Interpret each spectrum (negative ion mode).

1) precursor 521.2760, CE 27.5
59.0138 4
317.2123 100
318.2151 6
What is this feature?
Likely formula C28H42O9 ([M-H]-, ion C28H41O9-). Likely class: Prenol lipids.
Peaks: 59.0138 = C2H3O2- | 317.2123 = C20H29O3-

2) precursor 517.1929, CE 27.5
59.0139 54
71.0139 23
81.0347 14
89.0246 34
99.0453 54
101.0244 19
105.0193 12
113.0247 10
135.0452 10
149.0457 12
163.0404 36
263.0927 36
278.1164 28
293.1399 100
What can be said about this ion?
Ion formula probably C23H33O13-.
Peaks: 59.0139 = C2H3O2- | 71.0139 = C3H3O2- | 81.0347 = C5H5O- | 89.0246 = C3H5O3- | 99.0453 = C5H7O2- | 101.0244 = C4H5O3- | 105.0193 = C3H5O4- | 113.0247 = C5H5O3- | 135.0452 = C8H7O2- | 149.0457 = C5H9O5- | 163.0404 = C9H7O3- | 263.0927 = C14H15O5- | 278.1164 = C15H18O5-• | 293.1399 = C16H21O5-

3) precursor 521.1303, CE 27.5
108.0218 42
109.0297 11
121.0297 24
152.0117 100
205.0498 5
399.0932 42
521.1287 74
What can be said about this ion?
The ion is C24H25O13-.
Peaks: 108.0218 = C6H4O2-• | 109.0297 = C6H5O2- | 121.0297 = C7H5O2- | 152.0117 = C7H4O4-• | 399.0932 = C17H19O11- | 521.1287 = precursor

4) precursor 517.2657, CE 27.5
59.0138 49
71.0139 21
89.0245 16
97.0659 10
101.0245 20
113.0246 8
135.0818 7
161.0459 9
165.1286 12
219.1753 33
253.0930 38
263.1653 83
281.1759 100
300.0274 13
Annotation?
The ion is C25H41O11-.
Peaks: 59.0138 = C2H3O2- | 71.0139 = C3H3O2- | 89.0245 = C3H5O3- | 97.0659 = C6H9O- | 101.0245 = C4H5O3- | 113.0246 = C5H5O3- | 135.0818 = C9H11O- | 161.0459 = C6H9O5- | 165.1286 = C11H17O- | 219.1753 = C15H23O- | 253.0930 = C9H17O8- | 263.1653 = C16H23O3- | 281.1759 = C16H25O4-

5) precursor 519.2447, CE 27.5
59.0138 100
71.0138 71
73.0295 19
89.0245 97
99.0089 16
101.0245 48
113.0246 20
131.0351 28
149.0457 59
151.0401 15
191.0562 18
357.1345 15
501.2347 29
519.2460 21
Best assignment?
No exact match. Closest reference: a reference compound, CC(C)=CCCC(C)=CCOC1OC(COC2OCC(O)(CO)C2O)C(O)C(O)C1O ([M+HCOO]- 493.2291), shifted by +26.0157 (+C2H2). So [M+HCOO]- of C23H38O10. Most simply C2H2 more (two carbons and a double bond), position undetermined. The formula is firmer than the structure.
Peaks: 59.0138 = C2H3O2- | 71.0138 = C3H3O2- | 73.0295 = C3H5O2- | 89.0245 = C3H5O3- | 99.0089 = C4H3O3- | 101.0245 = C4H5O3- | 113.0246 = C5H5O3- | 131.0351 = C5H7O4- | 149.0457 = C5H9O5- | 151.0401 = C8H7O3- | 191.0562 = C7H11O6- | 519.2460 = precursor

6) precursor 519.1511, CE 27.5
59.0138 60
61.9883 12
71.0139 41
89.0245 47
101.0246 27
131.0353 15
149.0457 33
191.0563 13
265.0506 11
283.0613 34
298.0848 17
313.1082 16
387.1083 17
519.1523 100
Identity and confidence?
Ion formula probably C25H27O12-.
Peaks: 59.0138 = C2H3O2- | 71.0139 = C3H3O2- | 89.0245 = C3H5O3- | 101.0246 = C4H5O3- | 131.0353 = C5H7O4- | 149.0457 = C5H9O5- | 191.0563 = C7H11O6- | 265.0506 = C16H9O4- | 283.0613 = C16H11O5- | 298.0848 = C17H14O5-• | 313.1082 = C18H17O5- | 387.1083 = C20H19O8- | 519.1523 = precursor

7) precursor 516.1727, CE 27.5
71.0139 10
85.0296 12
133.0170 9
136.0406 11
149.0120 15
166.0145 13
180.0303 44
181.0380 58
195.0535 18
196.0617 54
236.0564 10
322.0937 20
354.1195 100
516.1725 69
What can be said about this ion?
Likely formula C22H31NO13 ([M-H]-, ion C22H30NO13-).
Peaks: 71.0139 = C3H3O2- | 85.0296 = C4H5O2- | 136.0406 = C7H6NO2- | 166.0145 = C7H4NO4- | 180.0303 = C8H6NO4- | 181.0380 = C8H7NO4-• | 195.0535 = C9H9NO4-• | 196.0617 = C9H10NO4- | 236.0564 = C11H10NO5- | 322.0937 = C15H16NO7- | 354.1195 = C16H20NO8- | 516.1725 = precursor

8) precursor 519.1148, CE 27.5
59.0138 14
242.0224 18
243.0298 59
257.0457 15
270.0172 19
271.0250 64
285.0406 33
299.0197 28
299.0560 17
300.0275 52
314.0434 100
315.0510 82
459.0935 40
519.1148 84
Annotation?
The ion is C24H23O13-.
Peaks: 59.0138 = C2H3O2- | 243.0298 = C13H7O5- | 257.0457 = C14H9O5- | 285.0406 = C15H9O6- | 299.0560 = C16H11O6- | 300.0275 = C15H8O7-• | 314.0434 = C16H10O7-• | 315.0510 = C16H11O7- | 459.0935 = C22H19O11- (loss of C2H4O2) | 519.1148 = precursor

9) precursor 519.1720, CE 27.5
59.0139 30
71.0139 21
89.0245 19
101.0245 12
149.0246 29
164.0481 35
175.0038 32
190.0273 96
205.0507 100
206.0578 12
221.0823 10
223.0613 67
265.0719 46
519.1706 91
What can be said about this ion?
Level 3: related to the [M-H]- ion of Sibiricose A1, COc1cc(C=CC(=O)OCC2OC(OC3(CO)OC(CO)C(O)C3O)C(O)C(O)C2O)cc(OC)c1O, with -CO (-27.9949 Da). So [M-H]- of C22H32O14. The formula is firmer than the structure.
Peaks: 59.0139 = C2H3O2- | 71.0139 = C3H3O2- | 89.0245 = C3H5O3- | 101.0245 = C4H5O3- | 149.0246 = C8H5O3- | 164.0481 = C9H8O3-• | 190.0273 = C10H6O4-• | 205.0507 = C11H9O4- | 206.0578 = C11H10O4-• | 221.0823 = C12H13O4- | 223.0613 = C11H11O5- | 265.0719 = C13H13O6- | 519.1706 = precursor

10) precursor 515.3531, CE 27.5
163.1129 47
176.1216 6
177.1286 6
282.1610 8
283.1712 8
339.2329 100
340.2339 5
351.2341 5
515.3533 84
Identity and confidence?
Likely formula C35H48O3 ([M-H]-, ion C35H47O3-).
Peaks: 163.1129 = C11H15O- | 177.1286 = C12H17O- | 283.1712 = C19H23O2- | 339.2329 = C23H31O2- | 351.2341 = C24H31O2- | 515.3533 = precursor

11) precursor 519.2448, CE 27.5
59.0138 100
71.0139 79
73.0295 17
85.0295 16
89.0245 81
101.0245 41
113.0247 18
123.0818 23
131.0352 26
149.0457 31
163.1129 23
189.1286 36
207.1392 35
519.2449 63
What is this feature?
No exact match. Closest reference: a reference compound, CC(C)=CCCC(C)=CCOC1OC(COC2OCC(O)(CO)C2O)C(O)C(O)C1O ([M+HCOO]- 493.2291), shifted by +26.0157 (+C2H2). That gives C23H38O10 ([M+HCOO]-). The scaffold is a hypothesis.
Peaks: 59.0138 = C2H3O2- | 71.0139 = C3H3O2- | 73.0295 = C3H5O2- | 85.0295 = C4H5O2- | 89.0245 = C3H5O3- | 101.0245 = C4H5O3- | 113.0247 = C5H5O3- | 131.0352 = C5H7O4- | 149.0457 = C5H9O5- | 519.2449 = precursor

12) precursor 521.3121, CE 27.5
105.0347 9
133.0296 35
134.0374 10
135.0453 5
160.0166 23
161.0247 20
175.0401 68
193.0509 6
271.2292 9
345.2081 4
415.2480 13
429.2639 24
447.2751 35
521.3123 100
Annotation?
The ion is C29H45O8-.
Peaks: 105.0347 = C7H5O- | 133.0296 = C8H5O2- | 134.0374 = C8H6O2-• | 135.0453 = C8H7O2- | 161.0247 = C9H5O3- | 175.0401 = C10H7O3- | 193.0509 = C10H9O4- | 271.2292 = C16H31O3- | 345.2081 = C21H29O4- | 415.2480 = C25H35O5- | 429.2639 = C26H37O5- (loss of C3H8O3) | 447.2751 = C26H39O6- (loss of C3H6O2) | 521.3123 = precursor

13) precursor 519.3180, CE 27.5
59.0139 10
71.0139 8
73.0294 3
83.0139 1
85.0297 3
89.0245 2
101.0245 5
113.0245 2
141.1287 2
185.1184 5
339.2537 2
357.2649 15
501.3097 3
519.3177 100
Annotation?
Likely formula C26H48O10 ([M-H]-, ion C26H47O10-).
Peaks: 59.0139 = C2H3O2- | 71.0139 = C3H3O2- | 73.0294 = C3H5O2- | 83.0139 = C4H3O2- | 85.0297 = C4H5O2- | 89.0245 = C3H5O3- | 101.0245 = C4H5O3- | 113.0245 = C5H5O3- | 141.1287 = C9H17O- | 185.1184 = C10H17O3- | 339.2537 = C20H35O4- | 357.2649 = C20H37O5- | 501.3097 = C26H45O9- (loss of H2O) | 519.3177 = precursor

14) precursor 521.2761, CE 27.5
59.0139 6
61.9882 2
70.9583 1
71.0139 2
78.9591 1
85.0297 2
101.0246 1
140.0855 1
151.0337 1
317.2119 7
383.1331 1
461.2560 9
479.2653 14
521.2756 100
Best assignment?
The ion is C28H41O9-.
Peaks: 59.0139 = C2H3O2- | 71.0139 = C3H3O2- | 85.0297 = C4H5O2- | 101.0246 = C4H5O3- | 317.2119 = C20H29O3- | 461.2560 = C26H37O7- (loss of C2H4O2) | 479.2653 = C26H39O8- (loss of C2H2O) | 521.2756 = precursor

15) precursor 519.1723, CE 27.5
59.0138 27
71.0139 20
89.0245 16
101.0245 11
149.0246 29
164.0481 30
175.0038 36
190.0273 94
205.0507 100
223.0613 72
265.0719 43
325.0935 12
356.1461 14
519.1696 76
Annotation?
Level 3: related to the [M-H]- ion of Sibiricose A1, COc1cc(C=CC(=O)OCC2OC(OC3(CO)OC(CO)C(O)C3O)C(O)C(O)C2O)cc(OC)c1O, with -CO (-27.9949 Da). Likely C22H32O14, observed as [M-H]-. The scaffold is a hypothesis.
Peaks: 59.0138 = C2H3O2- | 71.0139 = C3H3O2- | 89.0245 = C3H5O3- | 101.0245 = C4H5O3- | 149.0246 = C8H5O3- | 164.0481 = C9H8O3-• | 190.0273 = C10H6O4-• | 205.0507 = C11H9O4- | 223.0613 = C11H11O5- | 265.0719 = C13H13O6- | 325.0935 = C15H17O8- | 519.1696 = precursor

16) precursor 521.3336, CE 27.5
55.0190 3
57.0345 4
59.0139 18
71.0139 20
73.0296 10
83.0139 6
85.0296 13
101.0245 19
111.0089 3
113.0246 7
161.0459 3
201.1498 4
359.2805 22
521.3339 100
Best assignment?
Likely formula C26H50O10 ([M-H]-, ion C26H49O10-).
Peaks: 55.0190 = C3H3O- | 57.0345 = C3H5O- | 59.0139 = C2H3O2- | 71.0139 = C3H3O2- | 73.0296 = C3H5O2- | 83.0139 = C4H3O2- | 85.0296 = C4H5O2- | 101.0245 = C4H5O3- | 111.0089 = C5H3O3- | 113.0246 = C5H5O3- | 161.0459 = C6H9O5- | 201.1498 = C11H21O3- | 359.2805 = C20H39O5- | 521.3339 = precursor

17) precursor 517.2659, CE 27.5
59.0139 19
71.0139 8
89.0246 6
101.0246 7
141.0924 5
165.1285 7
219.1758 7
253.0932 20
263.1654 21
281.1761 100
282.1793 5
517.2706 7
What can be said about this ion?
The ion is C25H41O11-.
Peaks: 59.0139 = C2H3O2- | 71.0139 = C3H3O2- | 89.0246 = C3H5O3- | 101.0246 = C4H5O3- | 141.0924 = C8H13O2- | 165.1285 = C11H17O- | 219.1758 = C15H23O- | 253.0932 = C9H17O8- | 263.1654 = C16H23O3- | 281.1761 = C16H25O4- | 517.2706 = precursor

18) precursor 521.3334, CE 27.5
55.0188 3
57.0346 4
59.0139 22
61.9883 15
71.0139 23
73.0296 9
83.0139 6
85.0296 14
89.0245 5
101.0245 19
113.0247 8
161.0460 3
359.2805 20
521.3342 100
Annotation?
The ion is C26H49O10-.
Peaks: 55.0188 = C3H3O- | 57.0346 = C3H5O- | 59.0139 = C2H3O2- | 71.0139 = C3H3O2- | 73.0296 = C3H5O2- | 83.0139 = C4H3O2- | 85.0296 = C4H5O2- | 89.0245 = C3H5O3- | 101.0245 = C4H5O3- | 113.0247 = C5H5O3- | 161.0460 = C6H9O5- | 359.2805 = C20H39O5- | 521.3342 = precursor

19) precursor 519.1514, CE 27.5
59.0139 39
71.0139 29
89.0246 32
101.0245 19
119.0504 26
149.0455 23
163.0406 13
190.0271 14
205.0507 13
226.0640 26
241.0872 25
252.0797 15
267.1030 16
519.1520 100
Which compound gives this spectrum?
Ion formula probably C25H27O12-.
Peaks: 59.0139 = C2H3O2- | 71.0139 = C3H3O2- | 89.0246 = C3H5O3- | 101.0245 = C4H5O3- | 119.0504 = C8H7O- | 149.0455 = C5H9O5- | 163.0406 = C9H7O3- | 190.0271 = C10H6O4-• | 205.0507 = C11H9O4- | 226.0640 = C14H10O3-• | 241.0872 = C15H13O3- | 252.0797 = C16H12O3-• | 267.1030 = C17H15O3- | 519.1520 = precursor

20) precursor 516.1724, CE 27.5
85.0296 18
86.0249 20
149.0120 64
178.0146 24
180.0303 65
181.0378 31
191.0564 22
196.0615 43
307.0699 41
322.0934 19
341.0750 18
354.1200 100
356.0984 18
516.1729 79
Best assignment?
The ion is C22H30NO13-.
Peaks: 85.0296 = C4H5O2- | 86.0249 = C3H4NO2- | 180.0303 = C8H6NO4- | 181.0378 = C8H7NO4-• | 191.0564 = C7H11O6- | 196.0615 = C9H10NO4- | 307.0699 = C14H13NO7-• | 322.0934 = C15H16NO7- | 341.0750 = C14H15NO9-• | 354.1200 = C16H20NO8- | 356.0984 = C15H18NO9- | 516.1729 = precursor

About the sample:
Source given for the study: Aconitum carmichaelii
Mass spectrometer: Q Exactive
Study: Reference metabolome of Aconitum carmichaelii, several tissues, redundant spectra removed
